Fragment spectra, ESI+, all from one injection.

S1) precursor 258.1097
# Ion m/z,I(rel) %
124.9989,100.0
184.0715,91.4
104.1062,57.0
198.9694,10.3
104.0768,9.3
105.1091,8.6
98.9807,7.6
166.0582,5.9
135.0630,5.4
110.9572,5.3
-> Formula C8H20NO6P, ion [M+H]+. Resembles Glycero-3-phosphocholine (C[N+](C)(C)CCOP(=O)([O-])OCC(O)CO) but not peak for peak; possibly an isomer. Retention 37 s.
Assigned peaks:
- 104.1062: C5H14NO+
- 124.9989: C2H6O4P+
- 184.0715: C5H15NO4P+ (C3H6O2 lost)

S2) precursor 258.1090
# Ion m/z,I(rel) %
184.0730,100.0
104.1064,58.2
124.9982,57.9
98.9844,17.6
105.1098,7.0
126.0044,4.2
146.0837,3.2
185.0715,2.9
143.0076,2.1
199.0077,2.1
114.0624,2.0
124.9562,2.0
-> Ion formula C8H21NO6P+; adduct and structure open. (p = 1.00). Retention 47 s.
Assigned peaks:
- 98.9844: H4O4P+
- 104.1064: C5H14NO+
- 124.9982: C2H6O4P+
- 184.0730: C5H15NO4P+ (C3H6O2 lost)

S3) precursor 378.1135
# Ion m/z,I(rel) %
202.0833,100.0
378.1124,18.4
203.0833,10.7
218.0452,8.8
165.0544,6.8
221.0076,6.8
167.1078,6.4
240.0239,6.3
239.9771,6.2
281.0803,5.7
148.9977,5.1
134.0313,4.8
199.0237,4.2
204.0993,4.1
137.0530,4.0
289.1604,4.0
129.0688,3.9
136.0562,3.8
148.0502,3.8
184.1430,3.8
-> C16H21NNaO8+; most likely C16H21NO8 as [M+Na]+. No structure assigned. This ion alone may not settle the call. (p = 0.93). Retention 52 s.
Assigned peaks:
- 165.0544: C9H9O3+
- 167.1078: C10H15O2+
- 199.0237: C8H7O6+
- 202.0833: C10H13NNaO2+
- 204.0993: C10H15NNaO2+
- 218.0452: C11H8NO4+
- 378.1124: precursor

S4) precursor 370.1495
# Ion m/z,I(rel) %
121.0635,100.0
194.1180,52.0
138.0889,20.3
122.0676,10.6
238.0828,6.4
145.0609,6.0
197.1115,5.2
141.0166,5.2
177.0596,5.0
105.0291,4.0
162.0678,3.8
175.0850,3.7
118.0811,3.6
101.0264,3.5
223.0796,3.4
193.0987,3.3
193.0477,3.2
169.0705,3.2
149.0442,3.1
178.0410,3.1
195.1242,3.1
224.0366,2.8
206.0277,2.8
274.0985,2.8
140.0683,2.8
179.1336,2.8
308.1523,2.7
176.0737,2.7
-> C17H24NO8+; most likely C17H23NO8 as [M+H]+. No structure assigned. (p = 0.93). Retention 83 s.
Assigned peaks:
- 121.0635: C8H9O+
- 141.0166: C6H5O4+
- 194.1180: C11H16NO2+
Structure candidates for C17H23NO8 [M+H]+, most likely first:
- 22% CCC(=O)NCCc1ccc(OC2OC(C(=O)O)C(O)C(O)C2O)cc1 (in silico)
- 78% not listed

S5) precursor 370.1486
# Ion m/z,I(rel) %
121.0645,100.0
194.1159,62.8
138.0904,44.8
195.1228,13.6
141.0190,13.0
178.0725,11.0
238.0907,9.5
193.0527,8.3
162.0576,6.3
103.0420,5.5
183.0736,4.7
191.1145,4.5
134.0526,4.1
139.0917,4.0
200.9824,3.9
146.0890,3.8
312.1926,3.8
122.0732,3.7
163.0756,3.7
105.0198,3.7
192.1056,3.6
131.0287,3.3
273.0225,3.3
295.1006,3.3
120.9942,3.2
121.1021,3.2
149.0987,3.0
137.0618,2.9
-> C17H24NO8+; most likely C17H23NO8 as [M+H]+. No structure assigned. (p = 0.94). Retention 85 s.
Assigned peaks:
- 121.0645: C8H9O+
- 138.0904: C8H12NO+
- 141.0190: C6H5O4+
- 194.1159: C11H16NO2+
- 195.1228: C8H19O5+
- 238.0907: C8H16NO7+
Structure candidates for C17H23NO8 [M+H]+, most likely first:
- 22% CCC(=O)NCCc1ccc(OC2OC(C(=O)O)C(O)C(O)C2O)cc1 (in silico)
- 78% not listed

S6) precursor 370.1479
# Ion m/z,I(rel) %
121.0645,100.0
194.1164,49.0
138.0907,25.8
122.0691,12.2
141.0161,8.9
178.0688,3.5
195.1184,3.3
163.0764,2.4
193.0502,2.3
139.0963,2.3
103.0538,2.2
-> C17H24NO8+; most likely C17H23NO8 as [M+H]+. No structure assigned. Likely class: Organooxygen compounds. (p = 0.97). Retention 93 s.
Assigned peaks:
- 121.0645: C8H9O+
- 138.0907: C8H12NO+
- 194.1164: C11H16NO2+
Structure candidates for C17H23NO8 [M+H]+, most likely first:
- 22% CCC(=O)NCCc1ccc(OC2OC(C(=O)O)C(O)C(O)C2O)cc1 (in silico)
- 78% not listed

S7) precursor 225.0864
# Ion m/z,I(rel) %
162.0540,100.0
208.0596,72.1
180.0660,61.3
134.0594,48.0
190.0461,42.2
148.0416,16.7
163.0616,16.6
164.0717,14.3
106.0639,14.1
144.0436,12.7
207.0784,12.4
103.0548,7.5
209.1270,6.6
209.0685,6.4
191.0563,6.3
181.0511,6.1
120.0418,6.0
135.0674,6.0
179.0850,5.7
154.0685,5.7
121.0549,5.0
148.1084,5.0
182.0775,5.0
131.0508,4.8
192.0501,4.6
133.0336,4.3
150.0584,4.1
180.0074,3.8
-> C10H13N2O4+; most likely C10H12N2O4 as [M+H]+. No structure assigned. (p = 0.91). Retention 133 s.
Assigned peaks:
- 103.0548: C8H7+
- 106.0639: C7H8N+
- 134.0594: C8H8NO+ (C2H5NO3 lost)
- 144.0436: C9H6NO+ (CH7NO3 lost)
- 162.0540: C9H8NO2+ (CH5NO2 lost)
- 164.0717: C9H10NO2+ (CH3NO2 lost)
- 180.0660: C9H10NO3+ (CH3NO lost)
- 208.0596: C10H10NO4+ (NH3 lost)

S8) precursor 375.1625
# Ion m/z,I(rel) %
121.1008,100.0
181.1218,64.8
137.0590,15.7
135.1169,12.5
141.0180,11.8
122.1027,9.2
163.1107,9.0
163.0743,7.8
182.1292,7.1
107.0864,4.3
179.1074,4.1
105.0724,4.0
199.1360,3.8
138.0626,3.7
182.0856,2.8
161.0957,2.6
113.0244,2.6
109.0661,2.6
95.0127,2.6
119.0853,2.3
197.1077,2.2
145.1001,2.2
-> C17H27O9+; most likely C17H26O9 as [M+H]+. No structure assigned. (p = 0.91). Retention 148 s.
Assigned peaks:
- 107.0864: C8H11+
- 121.1008: C9H13+
- 135.1169: C10H15+
- 137.0590: C8H9O2+
- 141.0180: C6H5O4+
- 163.0743: C10H11O2+
- 163.1107: C11H15O+
- 179.1074: C11H15O2+
- 181.1218: C11H17O2+

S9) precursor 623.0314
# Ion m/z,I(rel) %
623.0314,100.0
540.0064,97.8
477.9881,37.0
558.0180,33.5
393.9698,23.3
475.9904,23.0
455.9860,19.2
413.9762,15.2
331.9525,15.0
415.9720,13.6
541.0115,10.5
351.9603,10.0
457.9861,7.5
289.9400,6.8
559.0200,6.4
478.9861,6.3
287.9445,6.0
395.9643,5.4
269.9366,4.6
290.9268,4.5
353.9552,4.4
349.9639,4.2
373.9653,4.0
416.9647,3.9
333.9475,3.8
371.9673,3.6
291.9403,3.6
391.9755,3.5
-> Not annotated. Retention 155 s.

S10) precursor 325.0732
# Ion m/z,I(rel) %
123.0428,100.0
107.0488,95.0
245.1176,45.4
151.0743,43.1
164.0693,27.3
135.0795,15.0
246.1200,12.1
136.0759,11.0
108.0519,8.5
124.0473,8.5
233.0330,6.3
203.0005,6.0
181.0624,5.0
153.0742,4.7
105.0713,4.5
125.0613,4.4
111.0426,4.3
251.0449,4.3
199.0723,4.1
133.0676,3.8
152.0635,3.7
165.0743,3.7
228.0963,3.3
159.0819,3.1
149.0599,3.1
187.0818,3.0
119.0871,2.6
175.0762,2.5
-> C15H17O6S+; most likely C15H16O6S as [M+H]+. No structure assigned. (p = 0.93). Retention 199 s.
Assigned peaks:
- 107.0488: C7H7O+
- 111.0426: C6H7O2+
- 123.0428: C7H7O2+
- 135.0795: C9H11O+
- 151.0743: C9H11O2+
- 203.0005: C7H7O5S+
- 245.1176: C15H17O3+ (SO3 lost)

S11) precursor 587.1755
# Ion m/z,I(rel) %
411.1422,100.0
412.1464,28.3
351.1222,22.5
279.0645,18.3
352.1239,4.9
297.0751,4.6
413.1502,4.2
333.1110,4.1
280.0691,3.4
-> Unknown. Retention 237 s.

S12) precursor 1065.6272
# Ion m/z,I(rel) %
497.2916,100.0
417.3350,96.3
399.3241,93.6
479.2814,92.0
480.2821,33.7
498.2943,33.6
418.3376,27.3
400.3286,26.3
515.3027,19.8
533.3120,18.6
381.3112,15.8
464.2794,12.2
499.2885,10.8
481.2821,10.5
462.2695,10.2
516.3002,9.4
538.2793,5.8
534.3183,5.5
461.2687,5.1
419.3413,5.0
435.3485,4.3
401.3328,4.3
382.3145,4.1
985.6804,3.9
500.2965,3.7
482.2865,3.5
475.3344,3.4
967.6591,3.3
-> Ion formula C54H97O16S2+; adduct and structure open. (p = 1.00). Retention 287 s.
Assigned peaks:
- 381.3112: C27H41O+
- 399.3241: C27H43O2+
- 417.3350: C27H45O3+
Structure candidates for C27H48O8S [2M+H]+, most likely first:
- 24% 5b-Cyprinol sulfate, CC(CCCC(CO)COS(=O)(=O)O)C1CCC2C3C(O)CC4CC(O)CCC4(C)C3CC(O)C12C
- 7% CC(CCCC(CO)COS(=O)(=O)O)C1CCC2C3C(O)CC4CC(O)CCC4(C)C3C(O)CC12C
- 3% CC(CCCC(C)(O)COS(=O)(=O)O)C1CCC2C3C(O)CC4CC(O)CCC4(C)C3CC(O)C12C
- 66% not listed

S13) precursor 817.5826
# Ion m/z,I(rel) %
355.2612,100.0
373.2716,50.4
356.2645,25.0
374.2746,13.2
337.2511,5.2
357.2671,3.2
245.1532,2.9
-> Ion formula C48H81O10+; adduct and structure open. Likely class: Steroids and steroid derivatives. (p = 1.00). Retention 298 s.
Assigned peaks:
- 337.2511: C24H33O+
- 355.2612: C24H35O2+
- 373.2716: C24H37O3+
Structure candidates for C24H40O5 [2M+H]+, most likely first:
- 30% cholic acid, CC(CCC(=O)O)C1CCC2C3C(O)CC4CC(O)CCC4(C)C3CC(O)C12C
- 70% not listed

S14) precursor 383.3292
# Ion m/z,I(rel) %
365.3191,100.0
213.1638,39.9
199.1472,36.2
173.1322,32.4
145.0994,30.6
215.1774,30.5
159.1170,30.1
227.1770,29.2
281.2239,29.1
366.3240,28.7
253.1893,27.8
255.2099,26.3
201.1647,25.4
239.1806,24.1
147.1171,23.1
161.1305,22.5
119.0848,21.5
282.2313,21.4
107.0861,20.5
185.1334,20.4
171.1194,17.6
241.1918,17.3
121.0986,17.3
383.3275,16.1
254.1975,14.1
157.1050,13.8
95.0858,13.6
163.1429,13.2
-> Ion formula C27H43O+; adduct and structure open. (p = 1.00). Retention 317 s.
Assigned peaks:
- 95.0858: C7H11+
- 107.0861: C8H11+
- 119.0848: C9H11+
- 147.1171: C11H15+
- 159.1170: C12H15+
- 173.1322: C13H17+
- 185.1334: C14H17+
- 199.1472: C15H19+
- 201.1647: C15H21+
- 213.1638: C16H21+
- 215.1774: C16H23+
- 227.1770: C17H23+
- 239.1806: C18H23+
- 255.2099: C19H27+
- 281.2239: C21H29+
- 365.3191: C27H41+ (H2O lost)
- 383.3275: precursor

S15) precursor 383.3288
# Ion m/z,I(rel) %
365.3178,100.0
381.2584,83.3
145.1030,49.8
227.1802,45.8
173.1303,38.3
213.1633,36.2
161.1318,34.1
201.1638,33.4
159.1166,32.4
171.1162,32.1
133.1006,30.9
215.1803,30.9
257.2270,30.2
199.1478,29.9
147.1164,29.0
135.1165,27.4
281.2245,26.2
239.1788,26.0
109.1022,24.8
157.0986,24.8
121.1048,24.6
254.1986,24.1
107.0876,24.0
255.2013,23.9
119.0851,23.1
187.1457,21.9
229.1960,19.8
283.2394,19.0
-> Ion formula C27H43O+; adduct and structure open. (p = 0.97). Retention 322 s.
Assigned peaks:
- 109.1022: C8H13+
- 119.0851: C9H11+
- 133.1006: C10H13+
- 135.1165: C10H15+
- 147.1164: C11H15+
- 159.1166: C12H15+
- 161.1318: C12H17+
- 171.1162: C13H15+
- 199.1478: C15H19+
- 201.1638: C15H21+
- 213.1633: C16H21+
- 215.1803: C16H23+
- 227.1802: C17H23+
- 229.1960: C17H25+
- 239.1788: C18H23+
- 257.2270: C19H29+
- 281.2245: C21H29+
- 283.2394: C21H31+
- 365.3178: C27H41+ (H2O lost)

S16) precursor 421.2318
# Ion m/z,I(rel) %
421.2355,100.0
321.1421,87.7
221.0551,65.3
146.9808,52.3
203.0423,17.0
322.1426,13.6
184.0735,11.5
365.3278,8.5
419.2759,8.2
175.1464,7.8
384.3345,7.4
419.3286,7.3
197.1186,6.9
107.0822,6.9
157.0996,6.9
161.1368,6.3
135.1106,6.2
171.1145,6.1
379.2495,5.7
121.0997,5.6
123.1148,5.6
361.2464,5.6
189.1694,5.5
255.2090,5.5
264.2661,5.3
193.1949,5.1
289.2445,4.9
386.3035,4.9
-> Formula C18H39O7P, ion [M+Na]+. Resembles Tri(butoxyethyl)phosphate (CCCCOCCOP(=O)(OCCOCCCC)OCCOCCCC) but not peak for peak; possibly an isomer. Retention 403 s.
Assigned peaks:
- 146.9808: C2H5NaO4P+
- 203.0423: C6H13NaO4P+
- 321.1421: C12H27NaO6P+
- 421.2355: precursor

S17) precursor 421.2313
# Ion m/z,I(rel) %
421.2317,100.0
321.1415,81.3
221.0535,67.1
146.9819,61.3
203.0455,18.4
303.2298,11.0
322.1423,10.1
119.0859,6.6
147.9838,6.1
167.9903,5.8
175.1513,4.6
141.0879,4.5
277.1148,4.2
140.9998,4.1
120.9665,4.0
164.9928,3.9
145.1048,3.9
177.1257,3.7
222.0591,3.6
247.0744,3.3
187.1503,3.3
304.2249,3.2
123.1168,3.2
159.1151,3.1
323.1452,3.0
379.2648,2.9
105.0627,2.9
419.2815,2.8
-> C18H39NaO7P+; most likely C18H39O7P as [M+Na]+. No structure assigned. (p = 0.95). Retention 441 s.
Assigned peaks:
- 119.0859: C9H11+
- 141.0879: C6H14NaO2+
- 146.9819: C2H5NaO4P+
- 164.9928: C2H7NaO5P+
- 221.0535: C6H15NaO5P+
- 277.1148: C10H23NaO5P+
- 321.1415: C12H27NaO6P+
- 421.2317: precursor
Structure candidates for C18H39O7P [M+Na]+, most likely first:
- 16% Tri(butoxyethyl)phosphate, CCCCOCCOP(=O)(OCCOCCCC)OCCOCCCC
- 84% not listed

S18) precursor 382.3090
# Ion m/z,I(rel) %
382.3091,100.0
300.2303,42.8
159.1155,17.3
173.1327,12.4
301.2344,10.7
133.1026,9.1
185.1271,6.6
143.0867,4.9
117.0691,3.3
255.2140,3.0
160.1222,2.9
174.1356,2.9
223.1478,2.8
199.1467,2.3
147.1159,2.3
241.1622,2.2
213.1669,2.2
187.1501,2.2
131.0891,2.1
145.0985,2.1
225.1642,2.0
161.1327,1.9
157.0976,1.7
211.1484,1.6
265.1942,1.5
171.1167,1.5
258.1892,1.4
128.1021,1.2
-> C26H40NO+; most likely C26H39NO as [M+H]+. No structure assigned. (p = 0.97). Retention 447 s.
Assigned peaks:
- 117.0691: C9H9+
- 143.0867: C11H11+
- 147.1159: C11H15+
- 159.1155: C12H15+
- 161.1327: C12H17+
- 173.1327: C13H17+
- 199.1467: C15H19+
- 223.1478: C17H19+
- 225.1642: C17H21+
- 300.2303: C20H30NO+ (C6H10 lost)
- 382.3091: precursor
Structure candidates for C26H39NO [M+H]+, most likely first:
- 48% CC(C)c1ccc2c(c1)CCC1C(C)(C(=O)NC3CCCCC3)CCCC21C
- 12% C=C1CC23CCC4C(C)(C(=O)NC5CCCCC5)CCCC4(C)C2=CCC1C3
- 40% not listed

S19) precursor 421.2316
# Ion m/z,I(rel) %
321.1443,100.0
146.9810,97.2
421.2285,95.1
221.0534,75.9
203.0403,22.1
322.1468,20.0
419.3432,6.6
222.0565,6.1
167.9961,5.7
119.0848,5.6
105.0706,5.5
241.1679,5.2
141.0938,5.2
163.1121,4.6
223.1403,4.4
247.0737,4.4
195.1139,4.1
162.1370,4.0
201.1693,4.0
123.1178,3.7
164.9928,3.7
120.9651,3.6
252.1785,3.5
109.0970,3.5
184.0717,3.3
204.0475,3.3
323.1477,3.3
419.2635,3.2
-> C18H39NaO7P+; most likely C18H39O7P as [M+Na]+. No structure assigned. (p = 0.95). Retention 504 s.
Assigned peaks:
- 105.0706: C8H9+
- 119.0848: C9H11+
- 146.9810: C2H5NaO4P+
- 163.1121: C11H15O+
- 221.0534: C6H15NaO5P+
- 321.1443: C12H27NaO6P+
- 421.2285: precursor
Structure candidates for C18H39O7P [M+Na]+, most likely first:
- 16% Tri(butoxyethyl)phosphate, CCCCOCCOP(=O)(OCCOCCCC)OCCOCCCC
- 84% not listed

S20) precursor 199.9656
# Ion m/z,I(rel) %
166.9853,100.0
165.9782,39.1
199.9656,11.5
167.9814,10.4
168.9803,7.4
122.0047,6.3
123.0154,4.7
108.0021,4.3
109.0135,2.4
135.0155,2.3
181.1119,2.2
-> C7H6NS3+; most likely C7H5NS3 as [M+H]+. No structure assigned. (p = 0.99). Retention 505 s.
Assigned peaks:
- 122.0047: C6H4NS+ (CH2S2 lost)
- 165.9782: C7H4NS2+ (H2S lost)
- 199.9656: precursor
Structure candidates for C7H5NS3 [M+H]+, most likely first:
- 38% 2-(disulfanyl)-1,3-benzothiazole, SSc1nc2ccccc2s1
- 62% not listed

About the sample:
Source given for the study: animalia
Instrument: maXis
Preparation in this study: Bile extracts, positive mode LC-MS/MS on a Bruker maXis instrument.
Material: bile
Method: positive mode LC-MS/MS, maXis
Data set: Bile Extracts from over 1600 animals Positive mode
